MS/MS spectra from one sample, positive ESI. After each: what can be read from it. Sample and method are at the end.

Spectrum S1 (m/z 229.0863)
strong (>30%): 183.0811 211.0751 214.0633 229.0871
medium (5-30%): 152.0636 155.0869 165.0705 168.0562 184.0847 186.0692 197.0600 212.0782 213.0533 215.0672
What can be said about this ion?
Likely formula C14H12O3 ([M+H]+, ion C14H13O3+). (p = 0.97). Eluted at 263 s.
Peaks: 155.0869 = C12H11+ (C2H2O3 lost) | 165.0705 = C13H9+ (CH2O2 + H2O lost) | 183.0811 = C13H11O+ (CH2O2 lost) | 197.0600 = C13H9O2+ (CH4O lost) | 214.0633 = C13H10O3+• | 229.0871 = C14H13O3+ (precursor)
Structure candidates for C14H12O3 [M+H]+, most likely first: Pannarol, Cc1cc(O)c2c(c1)oc1cc(O)cc(C)c12 (0.27) | 3,7-dimethyldibenzofuran-1,9-diol, Cc1cc(O)c2c(c1)oc1cc(C)cc(O)c12 (0.06) | 3,7-dihydroxy-1,9-dimethyldibenzofuran, Cc1cc(O)cc2oc3cc(O)cc(C)c3c12 (0.05) | 9-methylfluorene-2,7,9-triol, CC1(O)c2cc(O)ccc2-c2ccc(O)cc21 (0.05) | something else (0.57)

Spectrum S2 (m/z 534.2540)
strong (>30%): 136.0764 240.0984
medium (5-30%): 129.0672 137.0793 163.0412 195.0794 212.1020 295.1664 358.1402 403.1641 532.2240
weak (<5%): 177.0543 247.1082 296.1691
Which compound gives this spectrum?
Likely formula C25H35N5O8 ([M+H]+, ion C25H36N5O8+). Likely class: Polypeptides. (p = 0.93). Eluted at 219 s.
Peaks: 129.0672 = C5H9N2O2+ | 136.0764 = C8H10NO+ | 240.0984 = C10H14N3O4+ | 247.1082 = C13H15N2O3+ | 295.1664 = C15H23N2O4+ | 358.1402 = C18H20N3O5+ (C7H16N2O3 lost) | 403.1641 = C19H23N4O6+ (C6H13NO2 lost)
Structure candidates for C25H35N5O8 [M+H]+, most likely first: CC(C)CC(NC(=O)C(Cc1ccc(O)cc1)NC(=O)C(CCC(N)=O)NC(=O)C1CCC(=O)N1)C(=O)O (in silico) (0.08) | CCC(C)C(NC(=O)C(Cc1ccc(O)cc1)NC(=O)C(CCC(N)=O)NC(=O)C1CCC(=O)N1)C(=O)O (in silico) (0.04) | something else (0.88)

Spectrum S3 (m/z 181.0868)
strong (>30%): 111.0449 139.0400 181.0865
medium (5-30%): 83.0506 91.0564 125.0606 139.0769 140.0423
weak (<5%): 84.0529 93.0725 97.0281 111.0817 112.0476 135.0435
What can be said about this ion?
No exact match. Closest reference: 4-(4-Hydroxyphenyl)butan-2-one, CC(=O)CCc1ccc(O)cc1 ([M+H]+ 165.0910), shifted by +15.9949 (+O). Likely C10H12O3, observed as [M+H]+. The link is tentative. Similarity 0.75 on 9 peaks. Eluted at 231 s.
Peaks: 83.0506 = C5H7O+ (C5H6O2 lost) | 97.0281 = C5H5O2+ (C5H8O lost) | 111.0449 = C6H7O2+ (C4H6O lost) | 139.0400 = C7H7O3+ (C3H6 lost) | 181.0865 = C10H13O3+ (precursor)

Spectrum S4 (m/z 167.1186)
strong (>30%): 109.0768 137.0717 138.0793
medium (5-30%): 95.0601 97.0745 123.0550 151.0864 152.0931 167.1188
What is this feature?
Likely formula C9H14N2O ([M+H]+, ion C9H15N2O+). Likely class: Diazines. (p = 0.99). Eluted at 224 s.
Peaks: 95.0601 = C5H7N2+ (C4H8O lost) | 109.0768 = C6H9N2+ (C3H6O lost) | 137.0717 = C7H9N2O+ (C2H6 lost) | 138.0793 = C7H10N2O+• | 167.1188 = C9H15N2O+ (precursor)
Structure candidates for C9H14N2O [M+H]+, most likely first: CCC(C)c1nccnc1OC (0.49) | something else (0.51)

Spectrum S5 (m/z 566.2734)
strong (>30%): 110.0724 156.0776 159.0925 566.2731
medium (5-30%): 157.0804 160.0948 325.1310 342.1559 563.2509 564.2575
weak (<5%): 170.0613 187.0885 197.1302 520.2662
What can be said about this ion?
Likely formula C28H35N7O6 ([M+H]+, ion C28H36N7O6+). Likely class: Polypeptides. (p = 0.99). Eluted at 232 s.
Peaks: 110.0724 = C5H8N3+ | 156.0776 = C6H10N3O2+ | 159.0925 = C10H11N2+ | 170.0613 = C11H8NO+ | 187.0885 = C11H11N2O+ | 197.1302 = C10H17N2O2+ | 325.1310 = C17H17N4O3+ | 566.2731 = C28H36N7O6+ (precursor)
Structure candidates for C28H35N7O6 [M+H]+, most likely first: CCC(C)C(NC(=O)C1CCC(=O)N1)C(=O)NC(Cc1c[nH]c2ccccc12)C(=O)NC(Cc1cnc[nH]1)C(=O)O (in silico) (0.16) | CC(C)CC(NC(=O)C1CCC(=O)N1)C(=O)NC(Cc1c[nH]c2ccccc12)C(=O)NC(Cc1cnc[nH]1)C(=O)O (in silico) (0.06) | something else (0.78)

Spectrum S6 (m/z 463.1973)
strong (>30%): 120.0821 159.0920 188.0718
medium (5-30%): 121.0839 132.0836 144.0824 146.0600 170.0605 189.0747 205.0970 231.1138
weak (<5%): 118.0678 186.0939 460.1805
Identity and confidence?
Likely formula C25H26N4O5 ([M+H]+, ion C25H27N4O5+). Likely class: Carboxylic acids and derivatives. (p = 0.90). Eluted at 272 s.
Peaks: 120.0821 = C8H10N+ | 144.0824 = C10H10N+ | 146.0600 = C9H8NO+ | 159.0920 = C10H11N2+ | 170.0605 = C11H8NO+ | 188.0718 = C11H10NO2+ | 231.1138 = C13H15N2O2+
Structure candidates for C25H26N4O5 [M+H]+, most likely first: O=C1CCC(C(=O)NC(Cc2ccccc2)C(=O)NC(Cc2c[nH]c3ccccc23)C(=O)O)N1 (in silico) (0.18) | O=C(CCC1NC(=O)C(Cc2ccccc2)NC1=O)NC(Cc1c[nH]c2ccccc12)C(=O)O (0.10) | something else (0.72)

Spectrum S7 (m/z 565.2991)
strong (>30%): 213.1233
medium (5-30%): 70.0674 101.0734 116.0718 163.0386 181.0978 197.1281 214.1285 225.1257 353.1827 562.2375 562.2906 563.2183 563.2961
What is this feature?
Likely formula C26H40N6O8 ([M+H]+, ion C26H41N6O8+). Likely class: Polypeptides. (p = 0.93). Eluted at 218 s.
Peaks: 116.0718 = C5H10NO2+ | 181.0978 = C9H13N2O2+ | 197.1281 = C8H15N5O+• | 213.1233 = C8H15N5O2+• | 225.1257 = C11H17N2O3+ | 353.1827 = C16H25N4O5+
Structure candidates for C26H40N6O8 [M+H]+, most likely first: CCC(C)C(NC(=O)C1CCC(=O)N1)C(=O)NC(CCC(N)=O)C(=O)N1CCCC1C(=O)N1CCCC1C(=O)O (in silico) (0.06) | CC(C)CC(NC(=O)C1CCC(=O)N1)C(=O)NC(CCC(N)=O)C(=O)N1CCCC1C(=O)N1CCCC1C(=O)O (in silico) (0.04) | something else (0.90)

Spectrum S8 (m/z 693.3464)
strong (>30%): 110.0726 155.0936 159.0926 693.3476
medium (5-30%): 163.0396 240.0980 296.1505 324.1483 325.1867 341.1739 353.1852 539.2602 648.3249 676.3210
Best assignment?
Likely formula C33H44N10O7 ([M+H]+, ion C33H45N10O7+). Likely class: Polypeptides. (p = 0.96). Eluted at 221 s.
Peaks: 110.0726 = C5H8N3+ | 155.0936 = C6H11N4O+ | 159.0926 = C10H11N2+ | 163.0396 = C9H7O3+ | 296.1505 = C15H22NO5+ | 324.1483 = C17H18N5O2+ | 539.2602 = C25H33N9O5+• | 676.3210 = C33H42N9O7+ (NH3 lost) | 693.3476 = C33H45N10O7+ (precursor)

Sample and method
Source given for the study: food metagenome
Instrument: maXis
Preparation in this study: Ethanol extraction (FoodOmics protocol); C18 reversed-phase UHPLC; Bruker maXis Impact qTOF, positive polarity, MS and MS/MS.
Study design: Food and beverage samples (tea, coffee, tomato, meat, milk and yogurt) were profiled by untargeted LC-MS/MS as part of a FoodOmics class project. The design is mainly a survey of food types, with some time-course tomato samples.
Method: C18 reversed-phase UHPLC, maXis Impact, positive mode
Extract: ethanol
Material: coffee
Title: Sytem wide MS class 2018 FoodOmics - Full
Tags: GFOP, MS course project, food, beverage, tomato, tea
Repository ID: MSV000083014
